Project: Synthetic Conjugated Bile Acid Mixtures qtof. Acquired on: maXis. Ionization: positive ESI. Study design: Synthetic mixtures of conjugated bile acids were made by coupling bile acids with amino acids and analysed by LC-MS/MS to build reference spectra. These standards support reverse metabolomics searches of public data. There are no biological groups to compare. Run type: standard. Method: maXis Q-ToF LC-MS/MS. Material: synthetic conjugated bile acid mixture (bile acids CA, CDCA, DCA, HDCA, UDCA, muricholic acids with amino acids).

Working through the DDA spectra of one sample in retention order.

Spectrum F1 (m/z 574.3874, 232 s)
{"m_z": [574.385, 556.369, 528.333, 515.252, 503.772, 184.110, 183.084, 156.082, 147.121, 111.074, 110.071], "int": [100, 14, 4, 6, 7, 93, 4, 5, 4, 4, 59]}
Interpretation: C32H52N3O6+; most likely C32H51N3O6 as [M+H]+. No structure assigned. Likely class: Steroids and steroid derivatives. Estimated probability 0.92.
Peak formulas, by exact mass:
- 110.071 = C5H8N3+
- 156.082 = C11H10N+
- 184.110 = C8H14N3O2+
- 528.333 = C31H46NO6+
- 574.385 = precursor

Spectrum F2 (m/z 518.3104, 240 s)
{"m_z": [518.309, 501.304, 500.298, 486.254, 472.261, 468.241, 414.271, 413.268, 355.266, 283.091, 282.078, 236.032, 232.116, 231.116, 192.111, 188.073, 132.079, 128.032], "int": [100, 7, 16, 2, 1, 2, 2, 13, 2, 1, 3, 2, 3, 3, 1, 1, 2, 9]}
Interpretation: [M+Na]+, C27H45NO7, CC(CCC(=O)NC(CO)C(=O)O)C1CCC2C3C(O)C(O)C4CC(O)CCC4(C)C3CCC12C, Ser-aMCA [level 2] No standard was run, so an isomer is possible.
Peak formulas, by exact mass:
- 128.032 = C3H7NNaO3+
- 132.079 = C7H11NNa+
- 188.073 = C11H10NO2+
- 232.116 = C8H19NNaO5+
- 500.298 = C27H43NNaO6+
- 518.309 = precursor

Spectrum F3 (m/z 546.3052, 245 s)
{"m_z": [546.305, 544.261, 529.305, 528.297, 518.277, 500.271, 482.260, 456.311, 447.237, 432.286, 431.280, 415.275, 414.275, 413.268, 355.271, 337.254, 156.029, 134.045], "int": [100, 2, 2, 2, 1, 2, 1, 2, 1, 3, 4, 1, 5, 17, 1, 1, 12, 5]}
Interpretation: [M+Na]+ of C28H45NO8: Asp-CA, CC(CCC(=O)NC(CC(=O)O)C(=O)O)C1CCC2C3C(O)CC4CC(O)CCC4(C)C3CC(O)C12C, or an isomer much like it. Likely class: Steroids and steroid derivatives. Estimated probability 0.93.
Peak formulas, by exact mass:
- 134.045 = C4H8NO4+
- 518.277 = C26H41NNaO8+
- 528.297 = C28H43NNaO7+
- 546.305 = precursor

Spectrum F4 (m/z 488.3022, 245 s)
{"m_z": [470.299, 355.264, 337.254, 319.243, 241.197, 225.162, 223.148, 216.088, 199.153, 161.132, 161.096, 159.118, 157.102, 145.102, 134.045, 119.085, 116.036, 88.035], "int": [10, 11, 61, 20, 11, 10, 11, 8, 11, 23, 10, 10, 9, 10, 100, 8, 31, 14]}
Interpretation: C28H42NO6+; most likely C28H45NO8 as [M+H-2H2O]+. No structure assigned. Likely class: Steroids and steroid derivatives. Estimated probability 0.88.
Peak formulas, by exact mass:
- 116.036 = C4H6NO3+
- 119.085 = C9H11+
- 134.045 = C4H8NO4+
- 145.102 = C11H13+
- 157.102 = C12H13+
- 159.118 = C12H15+
- 161.096 = C11H13O+
- 161.132 = C12H17+
- 216.088 = C9H14NO5+
- 223.148 = C17H19+
- 241.197 = C18H25+
- 319.243 = C24H31+
- 337.254 = C24H33O+
- 355.264 = C24H35O2+
Candidates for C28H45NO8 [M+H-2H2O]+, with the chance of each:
- 0.20 Asp-bMCA, CC(CCC(=O)NC(CC(=O)O)C(=O)O)C1CCC2C3C(O)C(O)C4CC(O)CCC4(C)C3CCC12C (in silico)
- 0.80 not listed

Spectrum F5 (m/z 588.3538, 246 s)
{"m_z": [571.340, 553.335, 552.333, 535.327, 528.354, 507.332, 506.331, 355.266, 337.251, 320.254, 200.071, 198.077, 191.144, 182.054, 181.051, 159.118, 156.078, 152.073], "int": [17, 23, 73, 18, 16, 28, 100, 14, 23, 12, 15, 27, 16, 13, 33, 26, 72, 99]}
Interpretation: C33H50NO8+; most likely C33H49NO8 as [M+H]+. No structure assigned. Likely class: Steroids and steroid derivatives. Estimated probability 0.96.
Peak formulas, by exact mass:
- 152.073 = C8H10NO2+
- 159.118 = C12H15+
- 181.051 = C9H9O4+
- 191.144 = C13H19O+
- 198.077 = C9H12NO4+
- 200.071 = C12H10NO2+
- 337.251 = C24H33O+
- 355.266 = C24H35O2+
- 506.331 = C32H44NO4+
- 535.327 = C30H47O8+
- 552.333 = C33H46NO6+
Candidates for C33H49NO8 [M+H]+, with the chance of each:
- 0.13 LDOPA-gMCA, CC(CCC(=O)NC(Cc1ccc(O)c(O)c1)C(=O)O)C1CCC2C3C(O)C(O)C4CC(O)CCC4(C)C3CCC12C (in silico)
- 0.87 not listed

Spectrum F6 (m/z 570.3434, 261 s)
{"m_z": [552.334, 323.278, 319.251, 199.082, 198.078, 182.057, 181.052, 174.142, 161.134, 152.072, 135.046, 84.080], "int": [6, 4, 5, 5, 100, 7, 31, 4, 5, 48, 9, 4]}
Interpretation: Composition C33H48NO7+; not identified further. Likely class: Steroids and steroid derivatives. Estimated probability 0.99.
Peak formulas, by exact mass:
- 84.080 = C5H10N+
- 135.046 = C8H7O2+
- 152.072 = C8H10NO2+
- 161.134 = C12H17+
- 181.052 = C9H9O4+
- 198.078 = C9H12NO4+
- 319.251 = C17H35O5+
- 323.278 = C24H35+
- 552.334 = C33H46NO6+

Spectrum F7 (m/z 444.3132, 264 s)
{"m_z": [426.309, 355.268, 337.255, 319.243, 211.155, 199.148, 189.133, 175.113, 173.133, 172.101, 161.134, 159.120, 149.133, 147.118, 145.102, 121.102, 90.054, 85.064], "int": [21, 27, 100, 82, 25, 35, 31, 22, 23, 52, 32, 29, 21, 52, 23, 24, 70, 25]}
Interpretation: Composition C27H42NO4+; not identified further. Estimated probability 0.99.
Peak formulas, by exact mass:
- 85.064 = C5H9O+
- 90.054 = C3H8NO2+
- 121.102 = C9H13+
- 145.102 = C11H13+
- 147.118 = C11H15+
- 149.133 = C11H17+
- 161.134 = C12H17+
- 173.133 = C13H17+
- 175.113 = C12H15O+
- 199.148 = C15H19+
- 319.243 = C24H31+
- 337.255 = C24H33O+
- 355.268 = C24H35O2+

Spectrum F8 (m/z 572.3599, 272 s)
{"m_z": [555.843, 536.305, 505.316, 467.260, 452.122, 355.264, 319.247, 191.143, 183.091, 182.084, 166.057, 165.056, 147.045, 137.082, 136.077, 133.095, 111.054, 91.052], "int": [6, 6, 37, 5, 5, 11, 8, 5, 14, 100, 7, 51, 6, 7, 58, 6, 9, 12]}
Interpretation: C33H50NO7+; most likely C33H49NO7 as [M+H]+. No structure assigned. Estimated probability 0.76.
Peak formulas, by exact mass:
- 136.077 = C8H10NO+
- 147.045 = C9H7O2+
- 165.056 = C9H9O3+
- 182.084 = C9H12NO3+
- 191.143 = C13H19O+
- 355.264 = C24H35O2+
- 505.316 = C29H45O7+

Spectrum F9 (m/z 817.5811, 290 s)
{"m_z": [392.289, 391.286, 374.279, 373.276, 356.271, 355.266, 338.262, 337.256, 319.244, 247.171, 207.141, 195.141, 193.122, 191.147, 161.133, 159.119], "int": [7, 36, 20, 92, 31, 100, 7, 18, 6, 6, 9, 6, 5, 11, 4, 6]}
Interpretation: Tentative composition C48H81O10+. Estimated probability 0.72.
Peak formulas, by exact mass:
- 159.119 = C12H15+
- 161.133 = C12H17+
- 193.122 = C12H17O2+
- 195.141 = C12H19O2+
- 207.141 = C13H19O2+
- 247.171 = C16H23O2+
- 319.244 = C24H31+
- 355.266 = C24H35O2+
- 373.276 = C24H37O3+
- 391.286 = C24H39O4+

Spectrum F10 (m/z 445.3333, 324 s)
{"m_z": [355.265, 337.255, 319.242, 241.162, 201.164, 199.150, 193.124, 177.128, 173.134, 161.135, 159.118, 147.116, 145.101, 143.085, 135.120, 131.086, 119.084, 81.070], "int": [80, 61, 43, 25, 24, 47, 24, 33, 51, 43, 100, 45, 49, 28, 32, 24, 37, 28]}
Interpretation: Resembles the [M+H]+ spectrum of 3a,7k-chenodeoxy-cholic-acid (CC(CCC(=O)O)C1CCC2C3C(=O)CC4CC(O)CCC4(C)C3CCC12C, m/z 391.2843); the precursor differs by +C4H6. That gives C28H44O4 ([M+H]+). The link is tentative.
Peak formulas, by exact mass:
- 81.070 = C6H9+
- 131.086 = C10H11+
- 143.085 = C11H11+
- 145.101 = C11H13+
- 159.118 = C12H15+
- 161.135 = C12H17+
- 173.134 = C13H17+
- 177.128 = C12H17O+
- 199.150 = C15H19+
- 201.164 = C15H21+
- 241.162 = C17H21O+
- 355.265 = C24H35O2+

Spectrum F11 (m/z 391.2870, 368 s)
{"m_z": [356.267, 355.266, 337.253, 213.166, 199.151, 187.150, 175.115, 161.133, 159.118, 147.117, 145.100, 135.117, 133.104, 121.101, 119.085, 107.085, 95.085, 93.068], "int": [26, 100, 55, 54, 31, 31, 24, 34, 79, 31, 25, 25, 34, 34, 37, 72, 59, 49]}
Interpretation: Composition C24H39O4+; not identified further. Estimated probability 0.99.
Peak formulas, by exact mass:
- 95.085 = C7H11+
- 107.085 = C8H11+
- 119.085 = C9H11+
- 121.101 = C9H13+
- 133.104 = C10H13+
- 135.117 = C10H15+
- 145.100 = C11H13+
- 147.117 = C11H15+
- 159.118 = C12H15+
- 161.133 = C12H17+
- 187.150 = C14H19+
- 199.151 = C15H19+
- 213.166 = C16H21+
- 337.253 = C24H33O+
- 355.266 = C24H35O2+
Candidates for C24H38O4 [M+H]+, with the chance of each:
- 0.08 6beta-Hydroxy-3-oxo-5beta-cholan-24-oic Acid, CC(CCC(=O)O)C1CCC2C3CC(O)C4CC(=O)CCC4(C)C3CCC12C
- 0.07 7alpha-hydroxy-3-oxo-5beta-cholan-24-oate, CC(CCC(=O)O)C1CCC2C3C(O)CC4CC(=O)CCC4(C)C3CCC12C
- 0.85 not listed
